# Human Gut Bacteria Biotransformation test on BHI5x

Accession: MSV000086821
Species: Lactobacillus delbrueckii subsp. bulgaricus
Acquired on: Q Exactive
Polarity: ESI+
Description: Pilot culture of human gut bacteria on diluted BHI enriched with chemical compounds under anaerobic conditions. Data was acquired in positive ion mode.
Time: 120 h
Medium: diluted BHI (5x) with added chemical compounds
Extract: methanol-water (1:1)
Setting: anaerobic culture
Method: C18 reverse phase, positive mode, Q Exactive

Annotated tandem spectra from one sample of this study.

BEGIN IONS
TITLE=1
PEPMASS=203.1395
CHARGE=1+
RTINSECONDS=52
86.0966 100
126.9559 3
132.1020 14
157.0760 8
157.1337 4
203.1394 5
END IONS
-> Ion C9H19N2O3+, likely [M+H]+ of C9H18N2O3; structure open. Class: Carboxylic acids and derivatives.
Peaks:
- 86.0966 C5H12N+
- 132.1020 C6H14NO2+ (loss of C3H5NO)
- 203.1394 C9H19N2O3+ precursor
Possible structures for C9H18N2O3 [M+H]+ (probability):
- Ala-Ile, CCC(C)C(NC(=O)C(C)N)C(=O)O 24%
- Ala-Leu, CC(C)CC(NC(=O)C(C)N)C(=O)O 4%
- other 72%

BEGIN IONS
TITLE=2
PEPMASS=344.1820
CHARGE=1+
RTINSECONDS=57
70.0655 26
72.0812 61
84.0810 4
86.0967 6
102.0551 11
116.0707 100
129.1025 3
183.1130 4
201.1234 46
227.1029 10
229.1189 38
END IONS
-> Ion C15H26N3O6+, likely [M+H]+ of C15H25N3O6; structure open. Class: Carboxylic acids and derivatives.
Peaks:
- 70.0655 C4H8N+
- 72.0812 C4H10N+
- 86.0967 C5H12N+
- 102.0551 C4H8NO2+
- 116.0707 C5H10NO2+
- 183.1130 C9H15N2O2+
- 201.1234 C9H17N2O3+
- 227.1029 C10H15N2O4+
- 229.1189 C10H17N2O4+
Possible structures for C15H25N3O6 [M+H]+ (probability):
- Val-Glu-Pro, CC(C)C(N)C(=O)NC(CCC(=O)O)C(=O)N1CCCC1C(=O)O 38%
- Glu-Val-Pro, CC(C)C(NC(=O)C(N)CCC(=O)O)C(=O)N1CCCC1C(=O)O 11%
- other 51%

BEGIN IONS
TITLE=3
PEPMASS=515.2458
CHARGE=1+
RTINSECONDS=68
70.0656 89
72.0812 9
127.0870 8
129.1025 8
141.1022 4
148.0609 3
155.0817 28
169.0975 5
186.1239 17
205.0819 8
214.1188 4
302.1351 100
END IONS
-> Ion C21H35N6O9+, likely [M+H]+ of C21H34N6O9; structure open. Class: Carboxylic acids and derivatives.
Peaks:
- 70.0656 C4H8N+
- 72.0812 C4H10N+
- 127.0870 C6H11N2O+
- 129.1025 C6H13N2O+
- 155.0817 C7H11N2O2+
- 169.0975 C8H13N2O2+
- 186.1239 C8H16N3O2+
- 205.0819 C7H13N2O5+
- 302.1351 C12H20N3O6+
Possible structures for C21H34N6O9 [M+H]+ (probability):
- CC(C)C(NC(=O)C(N)CC(N)=O)C(=O)N1CCCC1C(=O)NCC(=O)NC(CCC(=O)O)C(=O)O (in silico) 21%
- other 79%

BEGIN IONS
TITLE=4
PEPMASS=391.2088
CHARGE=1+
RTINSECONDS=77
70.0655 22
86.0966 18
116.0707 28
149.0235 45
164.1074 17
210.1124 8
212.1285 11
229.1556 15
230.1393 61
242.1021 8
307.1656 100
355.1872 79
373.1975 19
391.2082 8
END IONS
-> Ion C17H31N2O8+, likely [M+H]+ of C17H30N2O8; structure open. Class: Carboxylic acids and derivatives.
Peaks:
- 70.0655 C4H8N+
- 86.0966 C5H12N+
- 116.0707 C5H10NO2+
- 149.0235 C8H5O3+
- 164.1074 C10H14NO+
- 210.1124 C11H16NO3+
- 212.1285 C11H18NO3+
- 229.1556 C11H21N2O3+
- 230.1393 C11H20NO4+
- 242.1021 C11H16NO5+
- 307.1656 C16H23N2O4+ (loss of CH8O4)
- 355.1872 C17H27N2O6+ (loss of 2 H2O)
- 373.1975 C17H29N2O7+ (loss of H2O)
- 391.2082 C17H31N2O8+ precursor
Possible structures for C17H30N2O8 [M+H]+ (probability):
- CC(C)CC(NCC(=O)C(O)C(O)C(O)CO)C(=O)N1CCCC1C(=O)O (in silico) 15%
- other 85%

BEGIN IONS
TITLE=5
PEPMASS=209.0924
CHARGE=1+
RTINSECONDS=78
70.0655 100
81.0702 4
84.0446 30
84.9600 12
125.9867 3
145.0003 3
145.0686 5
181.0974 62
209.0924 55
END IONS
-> The ion is C10H13N2O3+. Class: Carboxylic acids and derivatives.
Peaks:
- 70.0655 C4H8N+
- 84.0446 C4H6NO+
- 181.0974 C9H13N2O2+ (loss of CO)
- 209.0924 C10H13N2O3+ precursor
Possible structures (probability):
- 1,7-diazatricyclo[7.3.0.03,7]dodecane-2,6,8-trione, O=C1C2CCC(=O)N2C(=O)C2CCCN12 as [M+H]+ 21%
- Cyclo(Pro-Glu), O=C(O)CCC1NC(=O)C2CCCN2C1=O as [M+H-H2O]+ 10%
- PyroGlu-Pro, O=C1CCC(C(=O)N2CCCC2C(=O)O)N1 as [M+H-H2O]+ 6%
- other 63%

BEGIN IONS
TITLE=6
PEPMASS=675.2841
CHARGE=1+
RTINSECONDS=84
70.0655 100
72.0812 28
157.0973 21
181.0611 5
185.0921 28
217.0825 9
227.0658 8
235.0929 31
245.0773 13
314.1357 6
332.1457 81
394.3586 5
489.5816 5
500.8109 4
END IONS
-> Ion C27H43N6O14+, likely [M+H]+ of C27H42N6O14; structure open.
Peaks:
- 70.0655 C4H8N+
- 72.0812 C4H10N+
- 157.0973 C7H13N2O2+
- 181.0611 C8H9N2O3+
- 185.0921 C8H13N2O3+
- 217.0825 C8H13N2O5+
- 227.0658 C9H11N2O5+
- 235.0929 C8H15N2O6+
- 245.0773 C9H13N2O6+
- 314.1357 C13H20N3O6+
- 332.1457 C13H22N3O7+
Possible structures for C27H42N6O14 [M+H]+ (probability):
- CC(C)C(NC(=O)C(CC(=O)O)NC(=O)C(N)CCC(=O)O)C(=O)N1CCCC1C(=O)NC(CO)C(=O)NC(CCC(=O)O)C(=O)O (in silico) 10%
- other 90%

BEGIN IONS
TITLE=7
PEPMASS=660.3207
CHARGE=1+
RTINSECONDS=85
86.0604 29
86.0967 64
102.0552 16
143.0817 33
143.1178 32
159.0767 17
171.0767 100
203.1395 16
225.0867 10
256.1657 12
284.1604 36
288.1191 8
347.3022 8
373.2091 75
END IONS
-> Ion C27H46N7O12+, likely [M+H]+ of C27H45N7O12; structure open.
Peaks:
- 86.0604 C4H8NO+
- 86.0967 C5H12N+
- 102.0552 C4H8NO2+
- 143.0817 C6H11N2O2+
- 143.1178 C7H15N2O+
- 159.0767 C6H11N2O3+
- 171.0767 C7H11N2O3+
- 203.1395 C9H19N2O3+
- 225.0867 C10H13N2O4+
- 256.1657 C12H22N3O3+
- 284.1604 C13H22N3O4+
- 288.1191 C11H18N3O6+
- 347.3022 C17H39N4O3+
- 373.2091 C16H29N4O6+

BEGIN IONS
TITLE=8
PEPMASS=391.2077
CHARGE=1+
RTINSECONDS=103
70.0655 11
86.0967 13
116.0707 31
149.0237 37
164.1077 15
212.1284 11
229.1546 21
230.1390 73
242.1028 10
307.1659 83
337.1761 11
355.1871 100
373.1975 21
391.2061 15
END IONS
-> Ion C17H31N2O8+, likely [M+H]+ of C17H30N2O8; structure open. Class: Carboxylic acids and derivatives.
Peaks:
- 70.0655 C4H8N+
- 86.0967 C5H12N+
- 116.0707 C5H10NO2+
- 149.0237 C8H5O3+
- 164.1077 C10H14NO+
- 212.1284 C11H18NO3+
- 229.1546 C11H21N2O3+
- 230.1390 C11H20NO4+
- 242.1028 C11H16NO5+
- 307.1659 C16H23N2O4+ (loss of CH8O4)
- 337.1761 C17H25N2O5+ (loss of 3 H2O)
- 355.1871 C17H27N2O6+ (loss of 2 H2O)
- 373.1975 C17H29N2O7+ (loss of H2O)
- 391.2061 C17H31N2O8+ precursor
Possible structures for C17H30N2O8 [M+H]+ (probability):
- CC(C)CC(NCC(=O)C(O)C(O)C(O)CO)C(=O)N1CCCC1C(=O)O (in silico) 15%
- other 85%

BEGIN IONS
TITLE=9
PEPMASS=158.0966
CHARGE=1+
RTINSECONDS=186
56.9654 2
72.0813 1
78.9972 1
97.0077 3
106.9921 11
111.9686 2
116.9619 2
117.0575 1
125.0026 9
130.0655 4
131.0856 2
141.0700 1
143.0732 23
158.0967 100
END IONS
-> The ion is C11H12N+. Possibly formed in the source.
Peaks:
- 130.0655 C9H8N+ (loss of C2H4)
- 131.0856 C10H11+ (loss of HCN)
- 141.0700 C11H9+ (loss of NH3)
- 143.0732 C10H9N+•
- 158.0967 C11H12N+ precursor

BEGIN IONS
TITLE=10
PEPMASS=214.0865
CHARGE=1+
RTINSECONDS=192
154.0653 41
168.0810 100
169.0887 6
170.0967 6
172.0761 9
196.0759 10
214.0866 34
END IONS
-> The ion is C13H12NO2+.
Peaks:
- 154.0653 C11H8N+ (loss of C2H4O2)
- 168.0810 C12H10N+ (loss of CH2O2)
- 170.0967 C12H12N+ (loss of CO2)
- 172.0761 C11H10NO+ (loss of C2H2O)
- 196.0759 C13H10NO+ (loss of H2O)
- 214.0866 C13H12NO2+ precursor

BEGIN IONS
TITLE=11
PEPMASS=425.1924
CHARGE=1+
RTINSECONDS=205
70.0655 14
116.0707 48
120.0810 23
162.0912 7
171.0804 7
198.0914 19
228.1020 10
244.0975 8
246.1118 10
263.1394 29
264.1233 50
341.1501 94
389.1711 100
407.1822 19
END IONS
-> Ion C20H29N2O8+, likely [M+H]+ of C20H28N2O8; structure open.
Peaks:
- 70.0655 C4H8N+
- 116.0707 C5H10NO2+
- 120.0810 C8H10N+
- 162.0912 C10H12NO+
- 171.0804 C12H11O+
- 198.0914 C13H12NO+
- 228.1020 C14H14NO2+
- 244.0975 C14H14NO3+
- 246.1118 C14H16NO3+
- 263.1394 C14H19N2O3+
- 264.1233 C14H18NO4+
- 341.1501 C19H21N2O4+ (loss of CH8O4)
- 389.1711 C20H25N2O6+ (loss of 2 H2O)
- 407.1822 C20H27N2O7+ (loss of H2O)
Possible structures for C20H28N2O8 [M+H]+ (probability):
- O=C(CNC(Cc1ccccc1)C(=O)N1CCCC1C(=O)O)C(O)C(O)C(O)CO (in silico) 13%
- O=C(O)C1CCCN1C(=O)C(Cc1ccccc1)NCC1(O)OC(CO)C(O)C1O (in silico) 4%
- other 83%

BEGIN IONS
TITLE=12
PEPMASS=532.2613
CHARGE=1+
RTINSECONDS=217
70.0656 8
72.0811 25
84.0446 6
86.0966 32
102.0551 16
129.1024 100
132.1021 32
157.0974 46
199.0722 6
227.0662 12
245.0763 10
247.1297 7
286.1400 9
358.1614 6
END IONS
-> Ion C22H38N5O10+, likely [M+H]+ of C22H37N5O10; structure open. Class: Carboxylic acids and derivatives.
Peaks:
- 70.0656 C4H8N+
- 72.0811 C4H10N+
- 84.0446 C4H6NO+
- 86.0966 C5H12N+
- 102.0551 C4H8NO2+
- 129.1024 C6H13N2O+
- 132.1021 C6H14NO2+
- 157.0974 C7H13N2O2+
- 199.0722 C8H11N2O4+
- 227.0662 C9H11N2O5+
- 245.0763 C9H13N2O6+
- 247.1297 C10H19N2O5+
- 286.1400 C12H20N3O5+
- 358.1614 C15H24N3O7+
Possible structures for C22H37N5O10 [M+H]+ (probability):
- CC(C)CC(NC(=O)C(CC(=O)O)NC(=O)C(CCC(=O)O)NC(=O)C(NC(=O)CN)C(C)C)C(=O)O (in silico) 17%
- other 83%

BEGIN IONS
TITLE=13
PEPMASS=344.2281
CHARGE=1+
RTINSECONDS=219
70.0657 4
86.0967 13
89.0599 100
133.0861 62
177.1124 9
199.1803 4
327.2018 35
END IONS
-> [M+NH4]+ of C14H30O8: heptaethylene glycol, OCCOCCOCCOCCOCCOCCOCCO. Class: Organooxygen compounds.
Peaks:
- 89.0599 C4H9O2+
- 133.0861 C6H13O3+
- 177.1124 C8H17O4+
- 327.2018 C14H31O8+ (loss of NH3)
Possible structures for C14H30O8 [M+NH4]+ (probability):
- heptaethylene glycol, OCCOCCOCCOCCOCCOCCOCCO 95%
- other 5%

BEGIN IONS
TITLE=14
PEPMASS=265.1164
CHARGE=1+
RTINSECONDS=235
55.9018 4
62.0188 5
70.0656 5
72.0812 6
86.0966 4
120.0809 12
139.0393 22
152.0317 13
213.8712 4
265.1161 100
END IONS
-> Ion C11H18N2NaO4+, likely [M+Na]+ of C11H18N2O4; structure open.
Peaks:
- 70.0656 C4H8N+
- 72.0812 C4H10N+
- 86.0966 C5H12N+
- 120.0809 C8H10N+
- 139.0393 C7H7O3+
- 152.0317 C5H7NNaO3+
- 265.1161 C11H18N2NaO4+ precursor

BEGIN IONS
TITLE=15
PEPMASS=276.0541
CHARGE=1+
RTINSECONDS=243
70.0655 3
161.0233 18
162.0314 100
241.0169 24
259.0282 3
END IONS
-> Ion C10H14NO6S+, likely [M+NH4]+ of C10H10O6S; structure open.
Peaks:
- 161.0233 C9H5O3+
- 162.0314 C9H6O3+•
- 241.0169 C10H9O5S+ (loss of H2O + NH3)

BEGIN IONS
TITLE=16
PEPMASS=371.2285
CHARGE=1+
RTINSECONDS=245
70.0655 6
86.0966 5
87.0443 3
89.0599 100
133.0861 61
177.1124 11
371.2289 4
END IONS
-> [M+H]+ of C16H34O9: Octaethylene glycol, OCCOCCOCCOCCOCCOCCOCCOCCO. Class: Organooxygen compounds.
Peaks:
- 89.0599 C4H9O2+
- 133.0861 C6H13O3+
- 177.1124 C8H17O4+
- 371.2289 C16H35O9+ precursor
Possible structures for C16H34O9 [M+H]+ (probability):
- Octaethylene glycol, OCCOCCOCCOCCOCCOCCOCCOCCO 91%
- other 9%

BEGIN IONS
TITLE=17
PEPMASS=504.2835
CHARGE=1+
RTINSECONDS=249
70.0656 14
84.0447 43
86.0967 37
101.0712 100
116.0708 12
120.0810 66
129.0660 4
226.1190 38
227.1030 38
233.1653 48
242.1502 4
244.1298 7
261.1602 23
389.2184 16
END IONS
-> Ion C25H38N5O6+, likely [M+H]+ of C25H37N5O6; structure open. Class: Carboxylic acids and derivatives.
Peaks:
- 70.0656 C4H8N+
- 84.0447 C4H6NO+
- 86.0967 C5H12N+
- 101.0712 C4H9N2O+
- 116.0708 C5H10NO2+
- 120.0810 C8H10N+
- 129.0660 C5H9N2O2+
- 226.1190 C10H16N3O3+
- 227.1030 C10H15N2O4+
- 233.1653 C14H21N2O+
- 244.1298 C10H18N3O4+
- 261.1602 C15H21N2O2+
- 389.2184 C20H29N4O4+
Possible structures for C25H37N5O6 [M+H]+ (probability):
- CC(C)CC(NC(=O)C(N)Cc1ccccc1)C(=O)NC(CCC(N)=O)C(=O)N1CCCC1C(=O)O (in silico) 19%
- other 81%

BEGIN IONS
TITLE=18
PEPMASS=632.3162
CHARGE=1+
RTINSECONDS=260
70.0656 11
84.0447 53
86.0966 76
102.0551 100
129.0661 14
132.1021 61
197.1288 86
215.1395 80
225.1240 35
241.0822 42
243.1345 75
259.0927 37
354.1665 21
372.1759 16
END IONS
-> Ion C27H46N5O12+, likely [M+H]+ of C27H45N5O12; structure open.
Peaks:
- 70.0656 C4H8N+
- 84.0447 C4H6NO+
- 86.0966 C5H12N+
- 102.0551 C4H8NO2+
- 129.0661 C5H9N2O2+
- 132.1021 C6H14NO2+
- 197.1288 C10H17N2O2+
- 215.1395 C10H19N2O3+
- 225.1240 C11H17N2O3+
- 241.0822 C10H13N2O5+
- 243.1345 C11H19N2O4+
- 259.0927 C10H15N2O6+
- 354.1665 C16H24N3O6+
- 372.1759 C16H26N3O7+

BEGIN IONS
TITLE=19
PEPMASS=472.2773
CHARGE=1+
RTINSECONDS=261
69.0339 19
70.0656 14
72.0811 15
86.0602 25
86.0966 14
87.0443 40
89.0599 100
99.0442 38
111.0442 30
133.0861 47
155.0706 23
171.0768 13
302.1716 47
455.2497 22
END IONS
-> The ion is C20H42NO11+.
Peaks:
- 69.0339 C4H5O+
- 87.0443 C4H7O2+
- 89.0599 C4H9O2+
- 99.0442 C5H7O2+
- 111.0442 C6H7O2+
- 133.0861 C6H13O3+
- 155.0706 C8H11O3+
- 455.2497 C20H39O11+ (loss of NH3)

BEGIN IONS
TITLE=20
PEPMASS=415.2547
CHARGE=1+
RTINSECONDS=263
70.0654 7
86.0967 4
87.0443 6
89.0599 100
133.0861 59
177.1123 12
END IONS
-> Tentative: Nonaethylene glycol (C18H38O10, [M+H]+), O(CCOCCOCCOCCO)CCOCCOCCOCCOCCO, or a close isomer. Class: Organic oxygen compounds > Organooxygen compounds.
Peaks:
- 87.0443 C4H7O2+
- 89.0599 C4H9O2+
- 133.0861 C6H13O3+
- 177.1123 C8H17O4+

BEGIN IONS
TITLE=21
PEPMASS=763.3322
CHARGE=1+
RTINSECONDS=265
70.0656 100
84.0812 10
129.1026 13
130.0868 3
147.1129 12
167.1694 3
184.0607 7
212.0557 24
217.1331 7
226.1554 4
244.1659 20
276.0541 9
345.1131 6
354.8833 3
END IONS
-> The ion is C35H51N6O11S+.
Peaks:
- 70.0656 C4H8N+
- 84.0812 C5H10N+
- 129.1026 C6H13N2O+
- 147.1129 C6H15N2O2+
- 184.0607 C8H10NO4+
- 212.0557 C9H10NO5+
- 217.1331 C13H17N2O+
- 226.1554 C11H20N3O2+
- 244.1659 C11H22N3O3+
- 276.0541 C10H14NO6S+

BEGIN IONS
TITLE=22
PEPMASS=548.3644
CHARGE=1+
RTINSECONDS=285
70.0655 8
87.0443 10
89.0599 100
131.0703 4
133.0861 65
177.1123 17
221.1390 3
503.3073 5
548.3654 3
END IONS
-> Ion C24H54NO12+, likely [M+NH4]+ of C24H50O12; structure open. Class: Organooxygen compounds.
Peaks:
- 87.0443 C4H7O2+
- 89.0599 C4H9O2+
- 133.0861 C6H13O3+
- 177.1123 C8H17O4+
- 503.3073 C22H47O12+ (loss of C2H7N)
- 548.3654 C24H54NO12+ precursor
Possible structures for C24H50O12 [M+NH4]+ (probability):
- CCOCCOCCOCCOCCOCCOCCOCCOCCOCCOCCOCCO (in silico) 13%
- other 87%

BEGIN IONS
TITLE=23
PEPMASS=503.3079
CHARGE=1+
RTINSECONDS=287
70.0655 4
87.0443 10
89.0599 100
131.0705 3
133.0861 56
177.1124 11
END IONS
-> Level 2: undecaethylene glycol | C22H46O12 | [M+H]+ | OCCOCCOCCOCCOCCOCCOCCOCCOCCOCCOCCO.
Peaks:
- 87.0443 C4H7O2+
- 89.0599 C4H9O2+
- 131.0705 C6H11O3+
- 133.0861 C6H13O3+
- 177.1124 C8H17O4+

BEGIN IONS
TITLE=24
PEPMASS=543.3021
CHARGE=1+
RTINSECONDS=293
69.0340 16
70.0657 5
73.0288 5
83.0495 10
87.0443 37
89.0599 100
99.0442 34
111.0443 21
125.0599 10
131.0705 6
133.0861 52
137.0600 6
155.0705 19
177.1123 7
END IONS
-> The ion is C24H47O13+.
Peaks:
- 69.0340 C4H5O+
- 73.0288 C3H5O2+
- 83.0495 C5H7O+
- 87.0443 C4H7O2+
- 89.0599 C4H9O2+
- 99.0442 C5H7O2+
- 111.0443 C6H7O2+
- 125.0599 C7H9O2+
- 131.0705 C6H11O3+
- 133.0861 C6H13O3+
- 137.0600 C8H9O2+
- 155.0705 C8H11O3+
- 177.1123 C8H17O4+

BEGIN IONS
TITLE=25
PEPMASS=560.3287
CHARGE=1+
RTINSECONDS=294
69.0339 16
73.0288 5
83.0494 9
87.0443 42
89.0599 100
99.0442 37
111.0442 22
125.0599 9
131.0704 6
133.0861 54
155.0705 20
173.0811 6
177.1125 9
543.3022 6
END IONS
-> Ion C24H50NO13+, likely [M+NH4]+ of C24H46O13; structure open.
Peaks:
- 69.0339 C4H5O+
- 73.0288 C3H5O2+
- 83.0494 C5H7O+
- 87.0443 C4H7O2+
- 89.0599 C4H9O2+
- 99.0442 C5H7O2+
- 111.0442 C6H7O2+
- 125.0599 C7H9O2+
- 131.0704 C6H11O3+
- 133.0861 C6H13O3+
- 155.0705 C8H11O3+
- 173.0811 C8H13O4+
- 177.1125 C8H17O4+
- 543.3022 C24H47O13+ (loss of NH3)

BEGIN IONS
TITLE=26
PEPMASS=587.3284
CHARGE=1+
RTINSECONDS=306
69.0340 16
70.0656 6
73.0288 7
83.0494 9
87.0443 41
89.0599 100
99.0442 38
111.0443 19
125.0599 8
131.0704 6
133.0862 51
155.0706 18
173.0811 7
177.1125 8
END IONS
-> The ion is C26H51O14+.
Peaks:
- 69.0340 C4H5O+
- 73.0288 C3H5O2+
- 83.0494 C5H7O+
- 87.0443 C4H7O2+
- 89.0599 C4H9O2+
- 99.0442 C5H7O2+
- 111.0443 C6H7O2+
- 125.0599 C7H9O2+
- 131.0704 C6H11O3+
- 133.0862 C6H13O3+
- 155.0706 C8H11O3+
- 173.0811 C8H13O4+
- 177.1125 C8H17O4+

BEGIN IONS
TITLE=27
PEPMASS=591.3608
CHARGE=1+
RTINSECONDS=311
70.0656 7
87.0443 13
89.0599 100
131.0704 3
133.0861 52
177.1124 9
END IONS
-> [M+H]+ of C26H54O14. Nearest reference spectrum HO-PEG13-OH, OCCOCCOCCOCCOCCOCCOCCOCCOCCOCCOCCOCCOCCO; the fit is partial, so an isomer is as likely.
Peaks:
- 87.0443 C4H7O2+
- 89.0599 C4H9O2+
- 131.0704 C6H11O3+
- 133.0861 C6H13O3+
- 177.1124 C8H17O4+

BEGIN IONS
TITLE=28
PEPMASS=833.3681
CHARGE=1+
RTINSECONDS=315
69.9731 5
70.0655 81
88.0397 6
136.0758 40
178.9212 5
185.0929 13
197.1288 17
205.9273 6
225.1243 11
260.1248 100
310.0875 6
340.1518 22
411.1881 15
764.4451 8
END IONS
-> Ion C37H53N8O14+, likely [M+H]+ of C37H52N8O14; structure open. Class: Polypeptides.
Peaks:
- 70.0655 C4H8N+
- 88.0397 C3H6NO2+
- 136.0758 C8H10NO+
- 185.0929 C8H13N2O3+
- 197.1288 C10H17N2O2+
- 225.1243 C11H17N2O3+
Possible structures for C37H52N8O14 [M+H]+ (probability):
- CC(C)CC(NC(=O)C1CCC(=O)N1)C(=O)NC(CC(=O)O)C(=O)NC(C)C(=O)NC(Cc1ccc(O)cc1)C(=O)N1CCCC1C(=O)NC(CO)C(=O)NCC(=O)O (in silico) 9%
- CCC(C)C(NC(=O)C1CCC(=O)N1)C(=O)NC(CC(=O)O)C(=O)NC(C)C(=O)NC(Cc1ccc(O)cc1)C(=O)N1CCCC1C(=O)NC(CO)C(=O)NCC(=O)O (in silico) 3%
- other 88%

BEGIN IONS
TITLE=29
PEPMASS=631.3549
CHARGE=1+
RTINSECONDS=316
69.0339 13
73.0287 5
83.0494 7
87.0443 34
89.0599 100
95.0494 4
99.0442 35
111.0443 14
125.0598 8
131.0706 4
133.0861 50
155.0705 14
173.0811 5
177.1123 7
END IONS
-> The ion is C28H55O15+.
Peaks:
- 69.0339 C4H5O+
- 73.0287 C3H5O2+
- 83.0494 C5H7O+
- 87.0443 C4H7O2+
- 89.0599 C4H9O2+
- 95.0494 C6H7O+
- 99.0442 C5H7O2+
- 111.0443 C6H7O2+
- 125.0598 C7H9O2+
- 133.0861 C6H13O3+
- 155.0705 C8H11O3+
- 173.0811 C8H13O4+
- 177.1123 C8H17O4+

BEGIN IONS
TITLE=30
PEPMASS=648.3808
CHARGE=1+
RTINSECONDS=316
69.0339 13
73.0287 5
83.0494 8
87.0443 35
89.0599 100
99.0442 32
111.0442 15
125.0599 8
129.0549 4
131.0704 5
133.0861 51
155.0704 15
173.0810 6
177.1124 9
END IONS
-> Ion C28H58NO15+, likely [M+NH4]+ of C28H54O15; structure open.
Peaks:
- 69.0339 C4H5O+
- 73.0287 C3H5O2+
- 83.0494 C5H7O+
- 87.0443 C4H7O2+
- 89.0599 C4H9O2+
- 99.0442 C5H7O2+
- 111.0442 C6H7O2+
- 125.0599 C7H9O2+
- 131.0704 C6H11O3+
- 133.0861 C6H13O3+
- 155.0704 C8H11O3+
- 173.0810 C8H13O4+
- 177.1124 C8H17O4+
Possible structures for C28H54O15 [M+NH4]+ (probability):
- OCCOCCOCCOCCOCCOCCOC1COC2C(OCCOCCOCCOCCOCCO)COC12 (in silico) 14%
- other 86%
